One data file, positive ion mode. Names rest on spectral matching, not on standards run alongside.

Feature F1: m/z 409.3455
57.0704:26[C4H9+] 67.0546:18[C5H7+] 69.0703:30[C5H9+] 71.0860:22[C5H11+] 81.0700:53[C6H9+] 83.0858:29[C6H11+] 85.1013:14[C6H13+] 93.0699:18[C7H9+] 95.0855:71[C7H11+] 97.0648:13[C6H9O+] 97.1013:27[C7H13+] 107.0856:25[C8H11+] 109.1013:48[C8H13+] 111.1168:23[C8H15+] 119.0856:19[C9H11+] 121.1014:31 123.1168:29[C9H15+] 133.1010:17 135.1169:26[C10H15+] 137.1321:16[C10H17+] 145.1015:29[C11H13+] 147.0808:19[C10H11O+] 149.1329:13[C11H17+] 157.1017:15[C12H13+] 159.1171:37[C12H15+] 171.1166:19[C13H15+] 173.0961:30[C12H13O+] 185.1329:26[C14H17+] 213.1641:17[C16H21+ (loss of C13H24O)] 227.1797:25[C17H23+ (loss of C12H22O)] 255.2108:28[C19H27+ (loss of C10H18O)] 323.2733:32[C24H35+ (loss of C5H10O)] 324.2813:41[C24H36+•] 351.3049:12[C26H39+ (loss of C3H6O)] 391.3503:26 409.3471:100[precursor]
The ion is C29H45O+. Likely class: Steroids and steroid derivatives. Retention 363 s.

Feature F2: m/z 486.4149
55.0548:7[C4H7+] 57.0704:7[C4H9+] 67.0547:7[C5H7+] 69.0702:10[C5H9+] 81.0701:35[C6H9+] 83.0494:6[C5H7O+] 83.0857:7[C6H11+] 85.0650:18[C5H9O+] 93.0700:13[C7H9+] 95.0856:19[C7H11+] 97.0648:7[C6H9O+] 99.0441:16[C5H7O2+] 101.0598:44[C5H9O2+] 107.0856:16[C8H11+] 109.1014:10[C8H13+] 111.0806:7[C7H11O+] 113.0597:10[C6H9O2+] 119.0855:11[C9H11+] 121.0648:7[C8H9O+] 121.1011:12 123.1168:6[C9H15+] 125.0600:6[C7H9O2+] 127.0754:23[C7H11O2+] 133.1013:18 135.1169:35[C10H15+] 139.0754:12[C8H11O2+] 149.1326:21[C11H17+] 151.1121:13[C10H15O+] 153.1275:44[C10H17O+] 159.1171:33[C12H15+] 161.1331:6[C12H17+] 177.1275:38[C12H17O+] 193.1222:6[C12H17O2+] 195.1381:100[C12H19O2+] 213.1487:67[C12H21O3+] 451.3784:7[C28H51O4+ (loss of H2O + NH3)]
Likely formula C28H52O5 ([M+NH4]+, ion C28H56NO5+). Retention 363 s.

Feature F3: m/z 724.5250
55.0548:10[C4H7+] 57.0340:19[C3H5O+] 57.0705:12[C4H9+] 59.0497:82[C3H7O+] 67.0546:31[C5H7+] 69.0703:20[C5H9+] 79.0545:22[C6H7+] 81.0702:43[C6H9+] 83.0859:13[C6H11+] 87.0441:11[C4H7O2+] 91.0544:29[C7H7+] 93.0700:39[C7H9+] 95.0855:49[C7H11+] 97.0650:18[C6H9O+] 105.0700:28[C8H9+] 107.0855:27[C8H11+] 109.1013:22[C8H13+] 117.0700:13[C9H9+] 117.0912:26[C6H13O2+] 119.0856:36[C9H11+] 121.1012:32 129.0544:14[C6H9O3+] 131.0859:17[C10H11+] 133.1011:27 135.1171:15[C10H15+] 145.1012:15[C11H13+] 147.1167:14[C11H15+] 157.1010:13[C12H13+] 175.1331:11[C9H19O3+] 203.1794:27[C15H23+] 266.2837:35[C18H36N+] 269.2261:11[C20H29+] 279.2671:11[C19H35O+] 361.2744:100[C23H37O3+] 364.2615:60[C18H39NO4P+] 447.3476:12[C28H47O4+]
The ion is C41H75NO7P+. Likely class: Glycerophospholipids. Retention 364 s.

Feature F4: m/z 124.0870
54.0344:5[C3H4N+ (loss of C3H6N2)] 56.0500:8[C3H6N+ (loss of C3H4N2)] 68.0498:2[C4H6N+ (loss of C2H4N2)] 81.0450:31[C4H5N2+ (loss of C2H5N)] 82.0527:41 83.0560:4 83.0605:31[C4H7N2+ (loss of C2H3N)] 84.0446:2 95.0606:3[C5H7N2+ (loss of CH3N)] 96.0683:4 97.0763:2[C5H9N2+ (loss of HCN)] 107.0605:3[C6H7N2+ (loss of NH3)] 124.0870:100[precursor]
The ion is C6H10N3+. Retention 365 s.

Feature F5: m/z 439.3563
57.0705:8[C4H9+] 59.0497:7[C3H7O+] 67.0547:4[C5H7+] 69.0703:8[C5H9+] 71.0858:5[C5H11+] 81.0701:14[C6H9+] 83.0858:6[C6H11+] 85.1012:5[C6H13+] 87.0442:59[C4H7O2+] 89.0597:9 93.0701:5[C7H9+] 95.0856:33[C7H11+] 97.1013:6[C7H13+] 107.0856:10[C8H11+] 109.1012:14[C8H13+] 119.0854:8[C9H11+] 121.1012:16 123.1169:8[C9H15+] 133.1016:7 135.1167:9[C10H15+] 137.1326:5[C10H17+] 147.1164:5[C11H15+] 149.1328:5[C11H17+] 159.1171:4[C12H15+] 161.1326:4[C12H17+] 163.1482:5[C12H19+] 167.1065:6[C10H15O2+] 173.1324:4[C13H17+] 175.1482:5[C13H19+] 189.1640:5[C14H21+] 191.1795:4[C14H23+] 215.1799:4[C16H23+] 233.1541:4[C15H21O2+] 340.3233:5 421.3469:20[C30H45O+ (loss of H2O)] 439.3571:100[precursor]
The ion is C30H47O2+. Retention 365 s.

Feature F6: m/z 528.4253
55.0548:5[C4H7+] 57.0704:5[C4H9+] 81.0701:57[C6H9+] 83.0493:5[C5H7O+] 95.0855:5[C7H11+] 99.0442:9[C5H7O2+] 101.0598:19[C5H9O2+] 107.0857:5[C8H11+] 109.1013:5[C8H13+] 121.1012:7 129.0547:11[C6H9O3+] 139.0755:4[C8H11O2+] 145.1012:5[C11H13+] 149.0962:21[C10H13O+] 163.1119:16[C11H15O+] 167.1068:54[C10H15O2+] 179.1071:4[C11H15O2+] 181.1223:8[C11H17O2+] 191.1067:30[C12H15O2+] 209.1174:100[C12H17O3+] 227.1280:21[C12H19O4+] 493.3890:14[C30H53O5+ (loss of H2O + NH3)]
Likely formula C30H54O6 ([M+NH4]+, ion C30H58NO6+). Retention 365 s.

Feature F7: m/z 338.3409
55.0548:24[C4H7+] 57.0704:43[C4H9+] 67.0546:17[C5H7+] 69.0703:57[C5H9+] 71.0859:36[C5H11+] 81.0701:44[C6H9+] 83.0857:74[C6H11+] 85.1013:22[C6H13+] 86.0602:9[C4H8NO+] 93.0698:17[C7H9+] 95.0856:42[C7H11+] 97.0648:14[C6H9O+] 97.1013:70[C7H13+] 100.0758:20[C5H10NO+] 107.0857:18[C8H11+] 109.1013:26[C8H13+] 111.0806:18[C7H11O+] 111.1169:35[C8H15+] 114.0915:22[C6H12NO+] 121.1012:33 123.1168:20[C9H15+] 125.0961:14 125.1323:12[C9H17+] 128.1070:17[C7H14NO+] 135.1169:34[C10H15+] 137.1325:7[C10H17+] 139.1117:11[C9H15O+ (loss of C13H29N)] 142.1225:9[C8H16NO+ (loss of C14H28)] 149.1326:22[C11H17+ (loss of C11H27NO)] 156.1385:6[C9H18NO+ (loss of C13H26)] 163.1481:11[C12H19+ (loss of C10H25NO)] 170.1539:6[C10H20NO+ (loss of C12H24)] 177.1641:10[C13H21+ (loss of C9H23NO)] 303.3041:32[C22H39+ (loss of H2O + NH3)] 321.3154:37[C22H41O+ (loss of NH3)] 338.3417:100[precursor]
[M+H]+ of FA 22:1 amide, C22H43NO; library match, given at the level the spectrum supports. Belongs to fatty acid amide. Retention 371 s.

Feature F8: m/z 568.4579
55.0548:6[C4H7+] 73.0651:20[C4H9O+] 81.0701:8[C6H9+] 93.0699:7[C7H9+] 95.0856:6[C7H11+] 101.0598:10[C5H9O2+] 105.0700:5[C8H9+] 107.0857:6[C8H11+] 109.1013:9[C8H13+] 111.0804:10[C7H11O+] 121.1012:8 123.0804:6 125.0598:9[C7H9O2+] 125.0961:20 133.1012:16 135.0807:10 137.0961:6[C9H13O+] 139.0753:11[C8H11O2+] 139.1118:11[C9H15O+] 145.1014:12[C11H13+] 149.0962:25[C10H13O+] 149.1326:6[C11H17+] 151.0755:12[C9H11O2+] 151.1118:25[C10H15O+] 153.0911:25[C9H13O2+] 165.0912:15[C10H13O2+] 167.1068:56[C10H15O2+] 169.0860:15[C9H13O3+] 177.0914:11[C11H13O2+] 183.1017:45[C10H15O3+] 195.1016:100[C11H15O3+] 213.1122:22[C11H17O4+] 241.1589:7[C17H21O+] 259.1692:16[C17H23O2+] 277.1794:41[C17H25O3+] 295.1899:35[C17H27O4+]
Likely formula C33H58O6 ([M+NH4]+, ion C33H62NO6+). Retention 371 s.

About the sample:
Sample origin: Homo sapiens
MS platform: Q Exactive
Method: C18 positive ESI, Q Exactive
Extract: ethanol-water (9:1)
Material: vagina
Clinical group: healthy
Project: Amerindians UrbanizationGradient
